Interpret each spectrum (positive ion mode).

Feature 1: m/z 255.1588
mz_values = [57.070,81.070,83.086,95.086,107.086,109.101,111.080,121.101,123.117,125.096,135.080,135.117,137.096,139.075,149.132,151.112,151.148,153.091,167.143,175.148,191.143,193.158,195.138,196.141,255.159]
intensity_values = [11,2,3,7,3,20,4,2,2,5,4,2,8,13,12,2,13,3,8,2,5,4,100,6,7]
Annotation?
Composition C14H23O4+; not identified further. Eluted at 288 s.
Assigned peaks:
  m/z 57.070 C4H9+
  m/z 95.086 C7H11+
  m/z 109.101 C8H13+
  m/z 125.096 C8H13O+
  m/z 135.080 C9H11O+
  m/z 137.096 C9H13O+
  m/z 139.075 C8H11O2+
  m/z 149.132 C11H17+
  m/z 151.148 C11H19+
  m/z 167.143 C11H19O+ loss of C3H4O3
  m/z 191.143 C13H19O+ loss of CH2O2 + H2O
  m/z 195.138 C12H19O2+ loss of C2H4O2
  m/z 255.159 precursor

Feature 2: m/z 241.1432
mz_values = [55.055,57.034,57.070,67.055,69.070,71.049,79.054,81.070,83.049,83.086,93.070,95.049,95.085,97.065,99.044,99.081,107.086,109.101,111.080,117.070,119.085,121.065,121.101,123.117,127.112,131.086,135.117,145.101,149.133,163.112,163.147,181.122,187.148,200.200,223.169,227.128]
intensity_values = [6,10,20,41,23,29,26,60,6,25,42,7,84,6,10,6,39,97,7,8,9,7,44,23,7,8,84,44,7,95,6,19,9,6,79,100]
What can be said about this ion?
Likely formula C13H20O4 ([M+H]+, ion C13H21O4+). Eluted at 290 s.
Assigned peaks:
  m/z 55.055 C4H7+
  m/z 57.034 C3H5O+
  m/z 57.070 C4H9+
  m/z 67.055 C5H7+
  m/z 69.070 C5H9+
  m/z 71.049 C4H7O+
  m/z 79.054 C6H7+
  m/z 81.070 C6H9+
  m/z 83.049 C5H7O+
  m/z 83.086 C6H11+
  m/z 93.070 C7H9+
  m/z 95.049 C6H7O+
  m/z 95.085 C7H11+
  m/z 97.065 C6H9O+
  m/z 99.044 C5H7O2+
  m/z 99.081 C6H11O+
  m/z 107.086 C8H11+
  m/z 109.101 C8H13+
  m/z 111.080 C7H11O+
  m/z 117.070 C9H9+
  m/z 119.085 C9H11+
  m/z 121.065 C8H9O+
  m/z 121.101 C9H13+
  m/z 123.117 C9H15+
  m/z 127.112 C8H15O+
  m/z 131.086 C10H11+
  m/z 135.117 C10H15+
  m/z 145.101 C11H13+ loss of C2H8O4
  m/z 149.133 C11H17+ loss of C2H4O4
  m/z 163.112 C11H15O+ loss of C2H6O3
  m/z 163.147 C12H19+ loss of CH2O4
  m/z 181.122 C11H17O2+ loss of C2H4O2
  m/z 227.128 C12H19O4+ loss of CH2

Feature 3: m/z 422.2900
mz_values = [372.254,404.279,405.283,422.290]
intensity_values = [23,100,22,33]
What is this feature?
Likely formula C24H39NO5 ([M+H]+, ion C24H40NO5+). Class: Prenol lipids. Eluted at 304 s.
Assigned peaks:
  m/z 372.254 C23H34NO3+ loss of CH6O2
  m/z 404.279 C24H38NO4+ loss of H2O
  m/z 422.290 precursor

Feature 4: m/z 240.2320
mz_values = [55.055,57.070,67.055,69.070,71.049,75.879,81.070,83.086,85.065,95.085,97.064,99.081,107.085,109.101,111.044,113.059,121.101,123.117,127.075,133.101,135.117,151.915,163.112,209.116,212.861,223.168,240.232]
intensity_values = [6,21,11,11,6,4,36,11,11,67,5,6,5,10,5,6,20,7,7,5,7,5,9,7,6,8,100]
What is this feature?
Composition C15H30NO+; not identified further. Eluted at 296 s.
Assigned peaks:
  m/z 55.055 C4H7+
  m/z 57.070 C4H9+
  m/z 67.055 C5H7+
  m/z 69.070 C5H9+
  m/z 71.049 C4H7O+
  m/z 81.070 C6H9+
  m/z 83.086 C6H11+
  m/z 85.065 C5H9O+
  m/z 95.085 C7H11+
  m/z 97.064 C6H9O+
  m/z 99.081 C6H11O+
  m/z 107.085 C8H11+
  m/z 109.101 C8H13+
  m/z 121.101 C9H13+
  m/z 123.117 C9H15+
  m/z 240.232 precursor
Chance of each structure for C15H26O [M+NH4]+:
  11% nerolidol, C=CC(C)(O)CCC=C(C)CCC=C(C)C
  89% something else

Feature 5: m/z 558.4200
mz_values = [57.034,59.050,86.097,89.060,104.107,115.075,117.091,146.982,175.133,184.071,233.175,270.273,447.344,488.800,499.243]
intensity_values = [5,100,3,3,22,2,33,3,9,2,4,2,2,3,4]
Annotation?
Composition C27H60NO10+; not identified further. Class: Organooxygen compounds. Eluted at 299 s.
Assigned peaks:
  m/z 57.034 C3H5O+
  m/z 59.050 C3H7O+
  m/z 117.091 C6H13O2+
  m/z 175.133 C9H19O3+
  m/z 233.175 C12H25O4+

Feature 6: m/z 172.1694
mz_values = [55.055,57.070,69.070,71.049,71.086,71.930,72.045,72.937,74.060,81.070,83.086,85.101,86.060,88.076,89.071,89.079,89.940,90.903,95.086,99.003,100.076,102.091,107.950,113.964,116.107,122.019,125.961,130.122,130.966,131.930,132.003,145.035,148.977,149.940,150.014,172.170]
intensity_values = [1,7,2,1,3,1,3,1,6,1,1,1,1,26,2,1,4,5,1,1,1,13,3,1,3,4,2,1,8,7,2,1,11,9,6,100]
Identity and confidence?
Likely formula C10H21NO ([M+H]+, ion C10H22NO+). Eluted at 305 s.
Assigned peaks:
  m/z 57.070 C4H9+
  m/z 69.070 C5H9+
  m/z 71.086 C5H11+
  m/z 72.045 C3H6NO+
  m/z 74.060 C3H8NO+ loss of C7H14
  m/z 85.101 C6H13+ loss of C4H9NO
  m/z 88.076 C4H10NO+ loss of C6H12
  m/z 100.076 C5H10NO+ loss of C5H12
  m/z 102.091 C5H12NO+ loss of C5H10
  m/z 116.107 C6H14NO+ loss of C4H8
  m/z 130.122 C7H16NO+ loss of C3H6
  m/z 172.170 precursor
Chance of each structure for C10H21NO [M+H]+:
  48% Decanamide, CCCCCCCCCC(N)=O
  52% something else

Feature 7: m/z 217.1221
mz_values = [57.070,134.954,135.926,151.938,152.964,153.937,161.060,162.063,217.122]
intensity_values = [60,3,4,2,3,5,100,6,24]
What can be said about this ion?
Composition C14H17O2+; not identified further. Eluted at 307 s.
Assigned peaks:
  m/z 57.070 C4H9+
  m/z 161.060 C10H9O2+ loss of C4H8
  m/z 217.122 precursor

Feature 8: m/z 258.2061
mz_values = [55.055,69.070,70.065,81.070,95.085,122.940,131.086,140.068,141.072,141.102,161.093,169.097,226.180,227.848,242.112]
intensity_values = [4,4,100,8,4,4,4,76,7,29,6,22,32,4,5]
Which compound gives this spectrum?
Composition C14H28NO3+; not identified further. Eluted at 309 s.
Assigned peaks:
  m/z 70.065 C4H8N+
  m/z 81.070 C6H9+
  m/z 95.085 C7H11+
  m/z 226.180 C13H24NO2+ loss of CH4O

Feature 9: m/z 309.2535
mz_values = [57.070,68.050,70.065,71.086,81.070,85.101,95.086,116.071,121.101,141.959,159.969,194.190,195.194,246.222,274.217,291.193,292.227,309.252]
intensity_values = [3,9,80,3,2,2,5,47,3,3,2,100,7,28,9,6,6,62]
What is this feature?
Tentative composition C18H33N2O2+. Class: Carboxylic acids and derivatives. Eluted at 316 s.
Assigned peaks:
  m/z 68.050 C4H6N+
  m/z 70.065 C4H8N+
  m/z 95.086 C7H11+
  m/z 116.071 C5H10NO2+
  m/z 194.190 C13H24N+
  m/z 246.222 C17H28N+ loss of CH5NO2
  m/z 274.217 C18H28NO+ loss of H2O + NH3
  m/z 292.227 C18H30NO2+ loss of NH3
  m/z 309.252 precursor

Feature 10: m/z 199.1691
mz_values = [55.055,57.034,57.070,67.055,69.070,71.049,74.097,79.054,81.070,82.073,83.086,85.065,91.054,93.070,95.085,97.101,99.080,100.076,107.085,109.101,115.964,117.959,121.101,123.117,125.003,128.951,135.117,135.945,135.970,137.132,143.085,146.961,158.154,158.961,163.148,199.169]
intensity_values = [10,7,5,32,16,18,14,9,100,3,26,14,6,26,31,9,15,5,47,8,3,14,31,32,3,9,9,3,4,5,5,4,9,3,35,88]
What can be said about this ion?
Composition C12H23O2+; not identified further. Eluted at 293 s.
Assigned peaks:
  m/z 55.055 C4H7+
  m/z 57.034 C3H5O+
  m/z 57.070 C4H9+
  m/z 67.055 C5H7+
  m/z 69.070 C5H9+
  m/z 71.049 C4H7O+
  m/z 79.054 C6H7+
  m/z 81.070 C6H9+
  m/z 83.086 C6H11+
  m/z 85.065 C5H9O+
  m/z 91.054 C7H7+
  m/z 93.070 C7H9+
  m/z 95.085 C7H11+
  m/z 97.101 C7H13+
  m/z 99.080 C6H11O+
  m/z 107.085 C8H11+ loss of C4H12O2
  m/z 109.101 C8H13+ loss of C4H10O2
  m/z 121.101 C9H13+ loss of C3H10O2
  m/z 123.117 C9H15+ loss of C3H8O2
  m/z 135.117 C10H15+ loss of C2H8O2
  m/z 137.132 C10H17+ loss of C2H6O2
  m/z 163.148 C12H19+ loss of 2 H2O
  m/z 199.169 precursor

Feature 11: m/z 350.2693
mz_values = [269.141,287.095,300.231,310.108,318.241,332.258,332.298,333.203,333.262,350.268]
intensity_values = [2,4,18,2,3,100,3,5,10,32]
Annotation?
Likely formula C21H35NO3 ([M+H]+, ion C21H36NO3+). Eluted at 318 s.
Assigned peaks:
  m/z 300.231 C20H30NO+ loss of CH6O2
  m/z 332.258 C21H34NO2+ loss of H2O
  m/z 350.268 precursor
Chance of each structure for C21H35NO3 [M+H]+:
  6% CCC1(O)CC2C3CC(OC)=C(OC)C=C3CCN2CC1CC(C)C
  4% COC(=O)NC1CCC2C3CCC4CC(O)CCC4(C)C3CCC12C
  90% something else

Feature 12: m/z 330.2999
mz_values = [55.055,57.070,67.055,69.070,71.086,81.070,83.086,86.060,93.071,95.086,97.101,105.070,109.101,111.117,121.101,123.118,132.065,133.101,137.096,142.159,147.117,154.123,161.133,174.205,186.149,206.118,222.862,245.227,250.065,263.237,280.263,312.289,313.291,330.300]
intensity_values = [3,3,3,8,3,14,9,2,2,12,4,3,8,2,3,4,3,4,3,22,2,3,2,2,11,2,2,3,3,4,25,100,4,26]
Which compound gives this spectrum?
Likely formula C19H39NO3 ([M+H]+, ion C19H40NO3+). Eluted at 313 s.
Assigned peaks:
  m/z 69.070 C5H9+
  m/z 81.070 C6H9+
  m/z 83.086 C6H11+
  m/z 95.086 C7H11+
  m/z 109.101 C8H13+
  m/z 133.101 C10H13+
  m/z 142.159 C9H20N+
  m/z 186.149 C10H20NO2+
  m/z 280.263 C18H34NO+ loss of CH6O2
  m/z 312.289 C19H38NO2+ loss of H2O
  m/z 330.300 precursor
Chance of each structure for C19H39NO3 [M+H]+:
  6% CCCCCCCCC(N)C(O)CCCCCCCC(=O)OC (in silico)
  6% methyl 9-amino-10-hydroxyoctadecanoate, CCCCCCCCC(O)C(N)CCCCCCCC(=O)OC
  88% something else

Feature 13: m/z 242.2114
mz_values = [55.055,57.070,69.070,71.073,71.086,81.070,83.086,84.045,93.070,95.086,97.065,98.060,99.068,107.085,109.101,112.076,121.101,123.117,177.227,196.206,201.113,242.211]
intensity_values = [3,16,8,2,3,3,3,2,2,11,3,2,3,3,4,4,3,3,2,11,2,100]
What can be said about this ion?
Composition C14H28NO2+; not identified further. Eluted at 317 s.
Assigned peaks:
  m/z 55.055 C4H7+
  m/z 57.070 C4H9+
  m/z 69.070 C5H9+
  m/z 71.086 C5H11+
  m/z 81.070 C6H9+
  m/z 83.086 C6H11+
  m/z 84.045 C4H6NO+
  m/z 93.070 C7H9+
  m/z 95.086 C7H11+
  m/z 97.065 C6H9O+
  m/z 98.060 C5H8NO+
  m/z 107.085 C8H11+
  m/z 109.101 C8H13+
  m/z 112.076 C6H10NO+
  m/z 121.101 C9H13+
  m/z 123.117 C9H15+
  m/z 196.206 C13H26N+ loss of CH2O2
  m/z 242.211 precursor

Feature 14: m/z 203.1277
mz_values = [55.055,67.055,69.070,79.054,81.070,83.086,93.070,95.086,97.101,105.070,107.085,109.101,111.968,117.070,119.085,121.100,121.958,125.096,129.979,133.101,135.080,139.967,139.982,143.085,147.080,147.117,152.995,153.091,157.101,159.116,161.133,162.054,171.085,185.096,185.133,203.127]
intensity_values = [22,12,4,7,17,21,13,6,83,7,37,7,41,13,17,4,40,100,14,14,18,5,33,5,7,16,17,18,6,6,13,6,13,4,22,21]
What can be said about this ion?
Likely formula C10H18O4 ([M+H]+, ion C10H19O4+). Eluted at 312 s.
Assigned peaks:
  m/z 55.055 C4H7+
  m/z 67.055 C5H7+
  m/z 69.070 C5H9+
  m/z 79.054 C6H7+
  m/z 81.070 C6H9+
  m/z 83.086 C6H11+
  m/z 93.070 C7H9+
  m/z 95.086 C7H11+
  m/z 97.101 C7H13+
  m/z 105.070 C8H9+ loss of C2H10O4
  m/z 107.085 C8H11+ loss of C2H8O4
  m/z 109.101 C8H13+ loss of C2H6O4
  m/z 117.070 C9H9+ loss of CH10O4
  m/z 119.085 C9H11+ loss of CH8O4
  m/z 121.100 C9H13+ loss of CH6O4
  m/z 125.096 C8H13O+ loss of C2H6O3
  m/z 135.080 C9H11O+ loss of CH8O3
  m/z 153.091 C9H13O2+ loss of CH6O2
  m/z 203.127 precursor
Chance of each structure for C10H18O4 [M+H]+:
  46% COC(=O)CCCCCCCC(=O)O
  21% Sebacic acid, O=C(O)CCCCCCCCC(=O)O
  33% something else

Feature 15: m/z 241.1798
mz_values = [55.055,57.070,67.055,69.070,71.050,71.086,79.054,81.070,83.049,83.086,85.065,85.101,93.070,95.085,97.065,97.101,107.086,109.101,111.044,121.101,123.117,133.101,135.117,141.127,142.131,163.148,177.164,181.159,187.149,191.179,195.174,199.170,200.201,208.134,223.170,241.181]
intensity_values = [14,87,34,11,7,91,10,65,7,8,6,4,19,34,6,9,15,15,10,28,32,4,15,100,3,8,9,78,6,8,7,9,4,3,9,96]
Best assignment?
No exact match. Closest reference: 8-hydroxy-8-(3-octyloxiran-2-yl)octanoic acid, CCCCCCCCC1OC1C(O)CCCCCCC(=O)O ([M+H-H2O]+ 297.2424), shifted by -56.0626 (-C4H8). Ion formula C14H25O3+. The formula is firmer than the structure. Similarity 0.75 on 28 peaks. Eluted at 313 s.
Assigned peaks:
  m/z 55.055 C4H7+
  m/z 57.070 C4H9+
  m/z 67.055 C5H7+
  m/z 69.070 C5H9+
  m/z 71.086 C5H11+
  m/z 79.054 C6H7+
  m/z 81.070 C6H9+
  m/z 83.086 C6H11+
  m/z 85.065 C5H9O+
  m/z 85.101 C6H13+
  m/z 93.070 C7H9+
  m/z 95.085 C7H11+
  m/z 97.065 C6H9O+
  m/z 97.101 C7H13+
  m/z 107.086 C8H11+
  m/z 109.101 C8H13+
  m/z 121.101 C9H13+
  m/z 123.117 C9H15+
  m/z 135.117 C10H15+
  m/z 141.127 C9H17O+
  m/z 177.164 C13H21+ loss of CH2O2 + H2O
  m/z 187.149 C14H19+ loss of 3 H2O
  m/z 195.174 C13H23O+ loss of CH2O2
  m/z 223.170 C14H23O2+ loss of H2O
  m/z 241.181 precursor

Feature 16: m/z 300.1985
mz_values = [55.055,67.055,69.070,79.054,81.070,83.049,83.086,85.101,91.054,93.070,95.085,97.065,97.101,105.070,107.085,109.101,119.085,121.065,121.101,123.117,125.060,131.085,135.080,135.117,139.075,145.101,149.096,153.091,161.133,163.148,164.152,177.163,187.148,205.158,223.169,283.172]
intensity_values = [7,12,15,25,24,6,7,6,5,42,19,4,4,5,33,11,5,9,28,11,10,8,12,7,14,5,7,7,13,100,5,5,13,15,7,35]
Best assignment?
Composition C16H30NO2S+; not identified further. Eluted at 293 s.
Assigned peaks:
  m/z 55.055 C4H7+
  m/z 67.055 C5H7+
  m/z 69.070 C5H9+
  m/z 79.054 C6H7+
  m/z 81.070 C6H9+
  m/z 83.049 C5H7O+
  m/z 83.086 C6H11+
  m/z 85.101 C6H13+
  m/z 91.054 C7H7+
  m/z 93.070 C7H9+
  m/z 95.085 C7H11+
  m/z 97.065 C6H9O+
  m/z 105.070 C8H9+
  m/z 107.085 C8H11+
  m/z 109.101 C8H13+
  m/z 119.085 C9H11+
  m/z 121.065 C8H9O+
  m/z 121.101 C9H13+
  m/z 123.117 C9H15+
  m/z 125.060 C7H9O2+
  m/z 131.085 C10H11+
  m/z 135.080 C9H11O+
  m/z 135.117 C10H15+
  m/z 139.075 C8H11O2+
  m/z 145.101 C11H13+
  m/z 149.096 C10H13O+
  m/z 153.091 C9H13O2+
  m/z 161.133 C12H17+
  m/z 163.148 C12H19+
  m/z 177.163 C13H21+
  m/z 187.148 C14H19+
  m/z 205.158 C14H21O+ loss of C2H9NOS
  m/z 223.169 C14H23O2+ loss of C2H7NS
  m/z 283.172 C16H27O2S+ loss of NH3

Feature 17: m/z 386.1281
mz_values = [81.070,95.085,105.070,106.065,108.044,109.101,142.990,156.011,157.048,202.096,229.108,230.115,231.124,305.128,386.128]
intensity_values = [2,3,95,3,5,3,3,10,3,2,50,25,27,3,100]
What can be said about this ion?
Likely formula C18H19N5O3S ([M+H]+, ion C18H20N5O3S+). Eluted at 310 s.
Assigned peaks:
  m/z 105.070 C8H9+
  m/z 108.044 C6H6NO+
  m/z 156.011 C6H6NO2S+
  m/z 229.108 C12H13N4O+
  m/z 230.115 C12H14N4O+•
  m/z 231.124 C12H15N4O+
  m/z 386.128 precursor

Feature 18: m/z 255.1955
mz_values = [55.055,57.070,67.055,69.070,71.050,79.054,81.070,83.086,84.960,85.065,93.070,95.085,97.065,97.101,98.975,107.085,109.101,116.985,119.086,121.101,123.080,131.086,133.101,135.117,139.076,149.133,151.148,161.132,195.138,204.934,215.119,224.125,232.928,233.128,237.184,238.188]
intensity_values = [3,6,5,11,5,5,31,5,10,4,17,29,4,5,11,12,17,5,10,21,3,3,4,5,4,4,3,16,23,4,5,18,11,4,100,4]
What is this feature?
Composition C15H27O3+; not identified further. Eluted at 298 s.
Assigned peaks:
  m/z 57.070 C4H9+
  m/z 67.055 C5H7+
  m/z 69.070 C5H9+
  m/z 71.050 C4H7O+
  m/z 79.054 C6H7+
  m/z 81.070 C6H9+
  m/z 83.086 C6H11+
  m/z 85.065 C5H9O+
  m/z 93.070 C7H9+
  m/z 95.085 C7H11+
  m/z 97.101 C7H13+
  m/z 107.085 C8H11+
  m/z 109.101 C8H13+
  m/z 119.086 C9H11+
  m/z 121.101 C9H13+
  m/z 133.101 C10H13+
  m/z 135.117 C10H15+
  m/z 161.132 C12H17+ loss of C3H10O3
  m/z 195.138 C12H19O2+ loss of C3H8O
  m/z 237.184 C15H25O2+ loss of H2O

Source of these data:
Organism: Mus musculus
Instrument: Q Exactive
Preparation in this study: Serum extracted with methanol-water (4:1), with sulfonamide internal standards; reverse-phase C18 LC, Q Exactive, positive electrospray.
Sample: strain: C57BL/6N; treatment: control (no sleep deprivation); health: healthy; extract: methanol-water (4:1); method: C18 reverse phase, positive mode, Q Exactive; material: serum
Study: ONR Primary - plasma
Tags: sleep, GNPS, plasma, metabolomics
